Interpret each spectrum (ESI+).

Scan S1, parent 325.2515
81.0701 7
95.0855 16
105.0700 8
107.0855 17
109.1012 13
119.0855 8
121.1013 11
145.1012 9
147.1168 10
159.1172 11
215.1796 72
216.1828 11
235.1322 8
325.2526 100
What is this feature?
The ion is C23H33O+. RT = 4.7 min.
Annotated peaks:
  81.0701 C6H9+
  95.0855 C7H11+
  105.0700 C8H9+
  107.0855 C8H11+
  109.1012 C8H13+
  119.0855 C9H11+
  145.1012 C11H13+ loss of C12H20O
  147.1168 C11H15+ loss of C12H18O
  159.1172 C12H15+ loss of C11H18O
  215.1796 C16H23+ loss of C7H10O
  325.2526 C23H33O+ precursor

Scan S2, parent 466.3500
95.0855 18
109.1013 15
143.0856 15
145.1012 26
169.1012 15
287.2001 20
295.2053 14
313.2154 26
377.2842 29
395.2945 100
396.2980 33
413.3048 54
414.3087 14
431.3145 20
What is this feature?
The ion is C27H48NO5+. RT = 4.8 min.
Annotated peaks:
  95.0855 C7H11+
  109.1013 C8H13+
  143.0856 C11H11+
  145.1012 C11H13+
  169.1012 C13H13+
  377.2842 C27H37O+ loss of H11NO4
  395.2945 C27H39O2+ loss of H9NO3
  413.3048 C27H41O3+ loss of 2 H2O + NH3
  431.3145 C27H43O4+ loss of H2O + NH3

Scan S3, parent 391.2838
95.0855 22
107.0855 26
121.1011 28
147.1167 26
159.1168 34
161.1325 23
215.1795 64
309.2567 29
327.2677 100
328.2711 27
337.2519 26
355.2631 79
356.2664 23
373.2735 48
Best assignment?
Neutral formula C24H38O4 ([M+H]+); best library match 12-Ketolithocholic acid, SMILES CC(CCC(=O)O)C1CCC2C3CCC4CC(O)CCC4(C)C3CC(=O)C12C. RT = 4.5 min.
Annotated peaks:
  95.0855 C7H11+
  107.0855 C8H11+
  147.1167 C11H15+
  159.1168 C12H15+
  161.1325 C12H17+
  215.1795 C16H23+ loss of C8H16O4
  309.2567 C23H33+ loss of CH6O4
  327.2677 C23H35O+ loss of CH2O2 + H2O
  337.2519 C24H33O+ loss of 3 H2O
  355.2631 C24H35O2+ loss of 2 H2O
  373.2735 C24H37O3+ loss of H2O

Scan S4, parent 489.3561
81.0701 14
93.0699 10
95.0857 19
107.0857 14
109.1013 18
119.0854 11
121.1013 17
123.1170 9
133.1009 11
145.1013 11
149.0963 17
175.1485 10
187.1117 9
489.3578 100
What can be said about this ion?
The ion is C30H49O5+. Class: Prenol lipids. RT = 4.7 min.
Annotated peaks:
  81.0701 C6H9+
  93.0699 C7H9+
  95.0857 C7H11+
  107.0857 C8H11+
  109.1013 C8H13+
  119.0854 C9H11+
  123.1170 C9H15+
  145.1013 C11H13+
  149.0963 C10H13O+
  175.1485 C13H19+
  187.1117 C13H15O+
  489.3578 C30H49O5+ precursor

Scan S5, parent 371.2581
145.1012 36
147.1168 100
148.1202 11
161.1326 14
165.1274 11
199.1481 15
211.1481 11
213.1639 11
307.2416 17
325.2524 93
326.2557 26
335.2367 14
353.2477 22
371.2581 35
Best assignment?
The ion is C24H35O3+. RT = 4.8 min.
Annotated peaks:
  145.1012 C11H13+
  147.1168 C11H15+
  161.1326 C12H17+
  165.1274 C11H17O+
  199.1481 C15H19+ loss of C9H16O3
  211.1481 C16H19+ loss of C8H16O3
  213.1639 C16H21+ loss of C8H14O3
  307.2416 C23H31+ loss of CH2O2 + H2O
  325.2524 C23H33O+ loss of CH2O2
  335.2367 C24H31O+ loss of 2 H2O
  353.2477 C24H33O2+ loss of H2O
  371.2581 C24H35O3+ precursor

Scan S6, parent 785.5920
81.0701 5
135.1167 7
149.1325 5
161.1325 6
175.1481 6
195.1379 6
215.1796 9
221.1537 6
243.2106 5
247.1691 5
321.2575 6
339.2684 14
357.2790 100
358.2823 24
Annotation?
The ion is C48H81O8+. Class: Steroids and steroid derivatives. RT = 4.9 min.
Chance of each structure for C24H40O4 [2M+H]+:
  Deoxycholic acid, CC(CCC(=O)O)C1CCC2C3CCC4CC(O)CCC4(C)C3CC(O)C12C, p=30%
  ChenoDeoxyCholic acid, CC(CCC(=O)O)C1CCC2C3C(O)CC4CC(O)CCC4(C)C3CCC12C, p=13%
  Hyodeoxycholic acid, CC(CCC(=O)O)C1CCC2C3CC(O)C4CC(O)CCC4(C)C3CCC12C, p=5%
  CC(CCC(=O)O)C1CCC2C3CCC4CC(O)CCC4(C)C3C(O)CC12C, p=4%
  1beta,3alpha-Dihydroxy-5beta-cholan-24-oic Acid, CC(CCC(=O)O)C1CCC2C3CCC4CC(O)CC(O)C4(C)C3CCC12C, p=3%
  other, p=45%
Annotated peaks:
  81.0701 C6H9+
  135.1167 C10H15+
  149.1325 C11H17+
  161.1325 C12H17+
  175.1481 C13H19+
  195.1379 C12H19O2+
  215.1796 C16H23+
  221.1537 C14H21O2+
  243.2106 C18H27+
  247.1691 C16H23O2+
  321.2575 C24H33+
  339.2684 C24H35O+
  357.2790 C24H37O2+

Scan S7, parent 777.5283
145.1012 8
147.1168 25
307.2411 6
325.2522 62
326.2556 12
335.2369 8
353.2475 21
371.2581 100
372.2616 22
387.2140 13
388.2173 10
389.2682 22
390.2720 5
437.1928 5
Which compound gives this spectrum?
The ion is C48H73O8+. Class: Steroids and steroid derivatives. RT = 4.8 min.
Annotated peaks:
  145.1012 C11H13+
  147.1168 C11H15+
  307.2411 C23H31+
  325.2522 C23H33O+
  335.2369 C24H31O+
  353.2475 C24H33O2+
  371.2581 C24H35O3+
  389.2682 C24H37O4+

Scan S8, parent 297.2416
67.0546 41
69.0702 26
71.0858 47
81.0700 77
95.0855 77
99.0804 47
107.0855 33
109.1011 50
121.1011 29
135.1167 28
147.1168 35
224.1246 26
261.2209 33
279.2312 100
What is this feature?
The ion is C18H33O3+. RT = 4.8 min.
Annotated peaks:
  67.0546 C5H7+
  69.0702 C5H9+
  71.0858 C5H11+
  81.0700 C6H9+
  95.0855 C7H11+
  99.0804 C6H11O+ loss of C12H22O2
  107.0855 C8H11+ loss of C10H22O3
  109.1011 C8H13+ loss of C10H20O3
  135.1167 C10H15+ loss of C8H18O3
  147.1168 C11H15+ loss of C7H18O3
  261.2209 C18H29O+ loss of 2 H2O
  279.2312 C18H31O2+ loss of H2O

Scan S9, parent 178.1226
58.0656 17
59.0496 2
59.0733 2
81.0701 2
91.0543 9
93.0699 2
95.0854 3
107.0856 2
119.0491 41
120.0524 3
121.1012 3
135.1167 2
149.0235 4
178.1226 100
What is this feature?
The ion is C11H16NO+. RT = 4.9 min.
Chance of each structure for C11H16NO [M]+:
  (3-formylphenyl)methyl-trimethylazanium, C[N+](C)(C)Cc1cccc(C=O)c1, p=30%
  (2-formylphenyl)methyl-trimethylazanium, C[N+](C)(C)Cc1ccccc1C=O, p=27%
  trimethyl(phenacyl)azanium, C[N+](C)(C)CC(=O)c1ccccc1, p=16%
  (4-formylphenyl)methyl-trimethylazanium, C[N+](C)(C)Cc1ccc(C=O)cc1, p=4%
  other, p=23%
Annotated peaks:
  58.0656 C3H8N+ loss of C8H8O
  59.0496 C3H7O+ loss of C8H9N
  81.0701 C6H9+ loss of C5H7NO
  91.0543 C7H7+ loss of C4H9NO
  93.0699 C7H9+ loss of C4H7NO
  95.0854 C7H11+ loss of C4H5NO
  107.0856 C8H11+ loss of C3H5NO
  119.0491 C8H7O+ loss of C3H9N
  135.1167 C10H15+ loss of HNCO
  178.1226 C11H16NO+ precursor

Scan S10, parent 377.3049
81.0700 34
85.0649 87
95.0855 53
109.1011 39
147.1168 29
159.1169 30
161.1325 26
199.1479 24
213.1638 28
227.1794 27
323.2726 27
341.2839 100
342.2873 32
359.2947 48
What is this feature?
The ion is C24H41O3+. Class: Steroids and steroid derivatives. RT = 4.8 min.
Annotated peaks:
  81.0700 C6H9+
  85.0649 C5H9O+
  95.0855 C7H11+
  109.1011 C8H13+
  147.1168 C11H15+
  159.1169 C12H15+
  161.1325 C12H17+
  199.1479 C15H19+ loss of C9H22O3
  323.2726 C24H35+ loss of 3 H2O
  341.2839 C24H37O+ loss of 2 H2O
  359.2947 C24H39O2+ loss of H2O

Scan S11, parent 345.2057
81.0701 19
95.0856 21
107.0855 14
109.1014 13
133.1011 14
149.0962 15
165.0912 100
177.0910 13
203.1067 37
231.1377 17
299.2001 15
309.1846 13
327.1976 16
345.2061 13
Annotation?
The ion is C21H29O4+. RT = 4.7 min.
Annotated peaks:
  81.0701 C6H9+
  95.0856 C7H11+
  107.0855 C8H11+
  109.1014 C8H13+
  149.0962 C10H13O+ loss of C11H16O3
  165.0912 C10H13O2+ loss of C11H16O2
  177.0910 C11H13O2+ loss of C10H16O2
  203.1067 C13H15O2+ loss of C8H14O2
  231.1377 C15H19O2+ loss of C6H10O2
  299.2001 C20H27O2+ loss of CH2O2
  309.1846 C21H25O2+ loss of 2 H2O
  345.2061 C21H29O4+ precursor

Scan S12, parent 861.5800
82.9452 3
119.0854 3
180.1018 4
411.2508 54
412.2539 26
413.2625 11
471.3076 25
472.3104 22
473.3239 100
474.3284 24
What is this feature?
Unassigned. RT = 4.8 min

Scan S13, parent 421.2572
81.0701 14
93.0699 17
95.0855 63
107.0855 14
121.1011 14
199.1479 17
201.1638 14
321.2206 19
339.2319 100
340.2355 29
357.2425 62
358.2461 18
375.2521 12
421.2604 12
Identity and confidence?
The ion is C24H37O6+. Class: Steroids and steroid derivatives. RT = 4.4 min.
Annotated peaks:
  81.0701 C6H9+
  93.0699 C7H9+
  95.0855 C7H11+
  107.0855 C8H11+
  199.1479 C15H19+
  201.1638 C15H21+
  321.2206 C23H29O+ loss of CH8O5
  339.2319 C23H31O2+ loss of CH6O4
  357.2425 C23H33O3+ loss of CH2O2 + H2O
  375.2521 C23H35O4+ loss of CH2O2
  421.2604 C24H37O6+ precursor

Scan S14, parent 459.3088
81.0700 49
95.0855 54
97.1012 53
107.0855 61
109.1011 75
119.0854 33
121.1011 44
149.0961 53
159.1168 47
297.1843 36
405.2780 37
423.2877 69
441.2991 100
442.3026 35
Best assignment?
The ion is C28H43O5+. RT = 4.3 min.
Annotated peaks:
  81.0700 C6H9+
  95.0855 C7H11+
  97.1012 C7H13+
  107.0855 C8H11+
  109.1011 C8H13+
  119.0854 C9H11+
  149.0961 C10H13O+
  159.1168 C12H15+
  297.1843 C20H25O2+ loss of C8H18O3
  405.2780 C28H37O2+ loss of 3 H2O
  423.2877 C28H39O3+ loss of 2 H2O
  441.2991 C28H41O4+ loss of H2O

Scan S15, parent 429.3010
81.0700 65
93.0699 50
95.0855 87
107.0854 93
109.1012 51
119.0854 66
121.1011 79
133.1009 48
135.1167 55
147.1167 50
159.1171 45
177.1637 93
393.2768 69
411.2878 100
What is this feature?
The ion is C27H41O4+. RT = 4.4 min.
Annotated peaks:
  81.0700 C6H9+
  93.0699 C7H9+
  95.0855 C7H11+
  107.0854 C8H11+
  109.1012 C8H13+
  119.0854 C9H11+
  135.1167 C10H15+
  147.1167 C11H15+
  159.1171 C12H15+
  177.1637 C13H21+
  393.2768 C27H37O2+ loss of 2 H2O
  411.2878 C27H39O3+ loss of H2O

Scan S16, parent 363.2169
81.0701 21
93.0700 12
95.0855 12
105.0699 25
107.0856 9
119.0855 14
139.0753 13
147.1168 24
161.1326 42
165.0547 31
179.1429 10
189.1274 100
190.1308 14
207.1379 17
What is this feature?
Likely formula C21H30O5 ([M+H]+, ion C21H31O5+). RT = 4.6 min.
Annotated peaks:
  81.0701 C6H9+
  93.0700 C7H9+
  95.0855 C7H11+
  105.0699 C8H9+
  107.0856 C8H11+
  119.0855 C9H11+
  139.0753 C8H11O2+
  147.1168 C11H15+
  161.1326 C12H17+
  165.0547 C9H9O3+ loss of C12H22O2
  179.1429 C12H19O+ loss of C9H12O4
  189.1274 C13H17O+ loss of C8H14O4
  207.1379 C13H19O2+ loss of C8H12O3

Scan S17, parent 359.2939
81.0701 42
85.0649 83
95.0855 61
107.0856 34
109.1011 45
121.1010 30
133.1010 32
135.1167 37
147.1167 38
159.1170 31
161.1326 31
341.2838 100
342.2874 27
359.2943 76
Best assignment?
The ion is C24H39O2+. Class: Steroids and steroid derivatives. RT = 4.8 min.
Annotated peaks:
  81.0701 C6H9+
  85.0649 C5H9O+
  95.0855 C7H11+
  107.0856 C8H11+
  109.1011 C8H13+
  135.1167 C10H15+
  147.1167 C11H15+
  159.1170 C12H15+
  161.1326 C12H17+ loss of C12H22O2
  341.2838 C24H37O+ loss of H2O
  359.2943 C24H39O2+ precursor

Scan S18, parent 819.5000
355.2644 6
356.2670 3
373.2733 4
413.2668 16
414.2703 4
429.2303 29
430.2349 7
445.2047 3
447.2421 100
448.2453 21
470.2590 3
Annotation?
Unknown. RT = 4.6 min

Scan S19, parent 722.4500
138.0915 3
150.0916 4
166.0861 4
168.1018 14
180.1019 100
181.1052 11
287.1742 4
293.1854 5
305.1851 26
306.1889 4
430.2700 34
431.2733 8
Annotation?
Not annotated. RT = 4.4 min

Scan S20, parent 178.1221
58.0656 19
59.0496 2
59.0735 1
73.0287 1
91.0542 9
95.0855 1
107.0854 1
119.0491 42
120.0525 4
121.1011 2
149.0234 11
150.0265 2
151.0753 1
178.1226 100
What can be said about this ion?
The ion is C11H16NO+. RT = 4.4 min.
Chance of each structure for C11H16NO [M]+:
  (3-formylphenyl)methyl-trimethylazanium, C[N+](C)(C)Cc1cccc(C=O)c1, p=31%
  (2-formylphenyl)methyl-trimethylazanium, C[N+](C)(C)Cc1ccccc1C=O, p=27%
  trimethyl(phenacyl)azanium, C[N+](C)(C)CC(=O)c1ccccc1, p=16%
  (4-formylphenyl)methyl-trimethylazanium, C[N+](C)(C)Cc1ccc(C=O)cc1, p=4%
  other, p=22%
Annotated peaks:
  58.0656 C3H8N+ loss of C8H8O
  59.0496 C3H7O+ loss of C8H9N
  91.0542 C7H7+ loss of C4H9NO
  119.0491 C8H7O+ loss of C3H9N
  178.1226 C11H16NO+ precursor

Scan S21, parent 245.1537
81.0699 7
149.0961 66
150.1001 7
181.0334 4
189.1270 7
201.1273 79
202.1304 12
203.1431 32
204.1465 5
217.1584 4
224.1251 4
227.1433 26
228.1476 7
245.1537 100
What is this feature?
The ion is C16H21O2+. Class: Benzopyrans. RT = 4.3 min.
Annotated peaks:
  81.0699 C6H9+ loss of C10H12O2
  149.0961 C10H13O+ loss of C6H8O
  189.1270 C13H17O+ loss of C3H4O
  201.1273 C14H17O+ loss of C2H4O
  203.1431 C14H19O+ loss of C2H2O
  217.1584 C15H21O+ loss of CO
  227.1433 C16H19O+ loss of H2O
  245.1537 C16H21O2+ precursor

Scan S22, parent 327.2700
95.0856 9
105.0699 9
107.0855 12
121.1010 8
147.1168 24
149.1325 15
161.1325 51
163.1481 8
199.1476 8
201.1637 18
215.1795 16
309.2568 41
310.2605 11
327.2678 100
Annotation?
The ion is C23H35O+. Class: Steroids and steroid derivatives. RT = 4.5 min.
Chance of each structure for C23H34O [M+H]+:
  C=C1C=CCC23CCC4C(CCC5CC(O)CCC54C)C2CCC13, p=7%
  C#CC(C)C1CCC2C3CC=C4CC(O)CCC4(C)C3CCC12C, p=6%
  CC1CC(O)CC2CCC3=C4CCC5CCCCC5C4=CCC3C12, p=3%
  other, p=84%
Annotated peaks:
  95.0856 C7H11+
  105.0699 C8H9+
  107.0855 C8H11+
  147.1168 C11H15+ loss of C12H20O
  149.1325 C11H17+ loss of C12H18O
  161.1325 C12H17+ loss of C11H18O
  163.1481 C12H19+ loss of C11H16O
  199.1476 C15H19+ loss of C8H16O
  201.1637 C15H21+ loss of C8H14O
  215.1795 C16H23+ loss of C7H12O
  309.2568 C23H33+ loss of H2O
  327.2678 C23H35O+ precursor

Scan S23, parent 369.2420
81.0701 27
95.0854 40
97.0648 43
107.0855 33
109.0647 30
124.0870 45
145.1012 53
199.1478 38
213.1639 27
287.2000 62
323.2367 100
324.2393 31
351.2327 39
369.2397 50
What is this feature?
The ion is C24H33O3+. Class: Steroids and steroid derivatives. RT = 4.4 min.
Annotated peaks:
  81.0701 C6H9+
  95.0854 C7H11+
  97.0648 C6H9O+
  107.0855 C8H11+
  109.0647 C7H9O+
  145.1012 C11H13+
  199.1478 C15H19+ loss of C9H14O3
  213.1639 C16H21+ loss of C8H12O3
  287.2000 C19H27O2+ loss of C5H6O
  323.2367 C23H31O+ loss of CH2O2
  351.2327 C24H31O2+ loss of H2O
  369.2397 C24H33O3+ precursor

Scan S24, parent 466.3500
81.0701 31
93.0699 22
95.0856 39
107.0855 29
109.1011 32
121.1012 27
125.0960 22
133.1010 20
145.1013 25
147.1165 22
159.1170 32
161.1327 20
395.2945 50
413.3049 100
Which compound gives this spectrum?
Level 4: C27H44O5 | [M+NH4]+. RT = 4.4 min.
Annotated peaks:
  81.0701 C6H9+
  93.0699 C7H9+
  95.0856 C7H11+
  107.0855 C8H11+
  109.1011 C8H13+
  125.0960 C8H13O+
  145.1013 C11H13+
  147.1165 C11H15+
  159.1170 C12H15+
  161.1327 C12H17+
  395.2945 C27H39O2+ loss of H9NO3
  413.3049 C27H41O3+ loss of 2 H2O + NH3

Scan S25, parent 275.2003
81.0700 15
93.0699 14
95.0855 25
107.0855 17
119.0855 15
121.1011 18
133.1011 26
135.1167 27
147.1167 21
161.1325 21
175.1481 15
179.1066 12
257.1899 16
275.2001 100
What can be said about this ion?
The ion is C18H27O2+. RT = 4.4 min.
Annotated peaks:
  81.0700 C6H9+ loss of C12H18O2
  93.0699 C7H9+ loss of C11H18O2
  95.0855 C7H11+ loss of C11H16O2
  107.0855 C8H11+ loss of C10H16O2
  119.0855 C9H11+ loss of C9H16O2
  135.1167 C10H15+ loss of C8H12O2
  147.1167 C11H15+ loss of C7H12O2
  161.1325 C12H17+ loss of C6H10O2
  175.1481 C13H19+ loss of C5H8O2
  179.1066 C11H15O2+ loss of C7H12
  257.1899 C18H25O+ loss of H2O
  275.2001 C18H27O2+ precursor

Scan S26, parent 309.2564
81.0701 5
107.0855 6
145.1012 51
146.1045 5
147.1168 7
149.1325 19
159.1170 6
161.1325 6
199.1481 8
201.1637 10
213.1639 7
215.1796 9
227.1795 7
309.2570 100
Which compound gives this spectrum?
The ion is C23H33+. Possibly formed in the source. RT = 4.7 min.
Annotated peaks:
  81.0701 C6H9+
  107.0855 C8H11+
  145.1012 C11H13+ loss of C12H20
  147.1168 C11H15+ loss of C12H18
  149.1325 C11H17+ loss of C12H16
  159.1170 C12H15+ loss of C11H18
  161.1325 C12H17+ loss of C11H16
  199.1481 C15H19+ loss of C8H14
  201.1637 C15H21+ loss of C8H12
  213.1639 C16H21+ loss of C7H12
  215.1796 C16H23+ loss of C7H10
  227.1795 C17H23+ loss of C6H10
  309.2570 C23H33+ precursor

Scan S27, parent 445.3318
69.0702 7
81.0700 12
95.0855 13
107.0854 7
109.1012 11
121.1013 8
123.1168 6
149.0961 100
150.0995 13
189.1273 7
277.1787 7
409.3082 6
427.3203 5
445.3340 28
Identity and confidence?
The ion is C28H45O4+. RT = 4.9 min.
Annotated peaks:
  69.0702 C5H9+
  81.0700 C6H9+
  95.0855 C7H11+
  107.0854 C8H11+
  109.1012 C8H13+
  123.1168 C9H15+
  149.0961 C10H13O+
  189.1273 C13H17O+
  277.1787 C17H25O3+ loss of C11H20O
  409.3082 C28H41O2+ loss of 2 H2O
  427.3203 C28H43O3+ loss of H2O
  445.3340 C28H45O4+ precursor

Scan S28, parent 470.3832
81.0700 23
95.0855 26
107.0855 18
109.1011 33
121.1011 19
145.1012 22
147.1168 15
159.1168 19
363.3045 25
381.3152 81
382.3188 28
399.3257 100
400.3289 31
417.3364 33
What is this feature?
Likely formula C27H48O5 ([M+NH4]+, ion C27H52NO5+). Class: Steroids and steroid derivatives. RT = 4.4 min.
Chance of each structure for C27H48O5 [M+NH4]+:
  5beta-Bufol, CC(CCCC(C)(O)CO)C1CCC2C3C(O)CC4CC(O)CCC4(C)C3CC(O)C12C, p=14%
  5b-Cholestane-3a,7a,12a,24,25-pentol, CC(CCC(O)C(C)(C)O)C1CCC2C3C(O)CC4CC(O)CCC4(C)C3CC(O)C12C, p=8%
  5b-Cholestane-3a,7a,12a,23R,25-pentol, CC(CC(O)CC(C)(C)O)C1CCC2C3C(O)CC4CC(O)CCC4(C)C3CC(O)C12C, p=5%
  5beta-cholestane-3alpha,7alpha,12alpha,24,26-pentol, CC(CO)C(O)CCC(C)C1CCC2C3C(O)CC4CC(O)CCC4(C)C3CC(O)C12C, p=4%
  other, p=69%
Annotated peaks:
  81.0700 C6H9+
  95.0855 C7H11+
  107.0855 C8H11+
  109.1011 C8H13+
  145.1012 C11H13+
  147.1168 C11H15+
  159.1168 C12H15+
  381.3152 C27H41O+ loss of H11NO4
  399.3257 C27H43O2+ loss of H9NO3
  417.3364 C27H45O3+ loss of 2 H2O + NH3

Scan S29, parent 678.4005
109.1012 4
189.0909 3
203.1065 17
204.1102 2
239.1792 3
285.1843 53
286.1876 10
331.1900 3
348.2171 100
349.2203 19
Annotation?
Unassigned. RT = 4.5 min

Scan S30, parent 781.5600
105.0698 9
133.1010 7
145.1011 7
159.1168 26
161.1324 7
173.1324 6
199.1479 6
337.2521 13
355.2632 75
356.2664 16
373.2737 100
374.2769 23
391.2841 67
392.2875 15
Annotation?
The ion is C48H77O8+. Class: Steroids and steroid derivatives. RT = 4.6 min.
Annotated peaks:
  105.0698 C8H9+
  145.1011 C11H13+
  159.1168 C12H15+
  161.1324 C12H17+
  173.1324 C13H17+
  199.1479 C15H19+
  337.2521 C24H33O+
  355.2632 C24H35O2+
  373.2737 C24H37O3+
  391.2841 C24H39O4+

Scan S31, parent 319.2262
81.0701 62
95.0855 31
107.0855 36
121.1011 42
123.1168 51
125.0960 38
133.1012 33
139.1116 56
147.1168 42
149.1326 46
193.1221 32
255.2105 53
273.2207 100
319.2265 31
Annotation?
The ion is C20H31O3+. Class: Prenol lipids. RT = 4.9 min.
Annotated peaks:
  81.0701 C6H9+
  95.0855 C7H11+
  107.0855 C8H11+
  123.1168 C9H15+ loss of C11H16O3
  125.0960 C8H13O+ loss of C12H18O2
  139.1116 C9H15O+ loss of C11H16O2
  147.1168 C11H15+ loss of C9H16O3
  149.1326 C11H17+ loss of C9H14O3
  193.1221 C12H17O2+ loss of C8H14O
  255.2105 C19H27+ loss of CH2O2 + H2O
  273.2207 C19H29O+ loss of CH2O2
  319.2265 C20H31O3+ precursor

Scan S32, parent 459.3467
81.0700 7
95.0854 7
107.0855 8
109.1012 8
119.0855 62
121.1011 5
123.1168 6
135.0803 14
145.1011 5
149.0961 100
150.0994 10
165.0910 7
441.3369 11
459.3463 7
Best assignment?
Best ion formula, uncertain: C29H47O4+. RT = 4.9 min.
Annotated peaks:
  81.0700 C6H9+
  95.0854 C7H11+
  107.0855 C8H11+
  109.1012 C8H13+
  119.0855 C9H11+
  123.1168 C9H15+
  135.0803 C9H11O+
  145.1011 C11H13+
  149.0961 C10H13O+
  165.0910 C10H13O2+
  441.3369 C29H45O3+ loss of H2O
  459.3463 C29H47O4+ precursor

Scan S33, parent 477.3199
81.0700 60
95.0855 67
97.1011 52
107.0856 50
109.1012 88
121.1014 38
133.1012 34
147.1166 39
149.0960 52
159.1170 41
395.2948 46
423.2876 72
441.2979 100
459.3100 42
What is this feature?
The ion is C28H45O6+. RT = 4.4 min.
Annotated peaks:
  81.0700 C6H9+
  95.0855 C7H11+
  97.1011 C7H13+
  107.0856 C8H11+
  109.1012 C8H13+
  147.1166 C11H15+
  149.0960 C10H13O+
  159.1170 C12H15+
  395.2948 C27H39O2+ loss of CH6O4
  423.2876 C28H39O3+ loss of 3 H2O
  441.2979 C28H41O4+ loss of 2 H2O
  459.3100 C28H43O5+ loss of H2O

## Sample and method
Organism or sample type: Rattus norvegicus
Mass spectrometer: Q Exactive
Study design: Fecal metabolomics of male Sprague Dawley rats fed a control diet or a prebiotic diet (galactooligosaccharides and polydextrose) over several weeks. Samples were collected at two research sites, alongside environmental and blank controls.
Sample metadata: material: feces
Project: ONR RatStudy
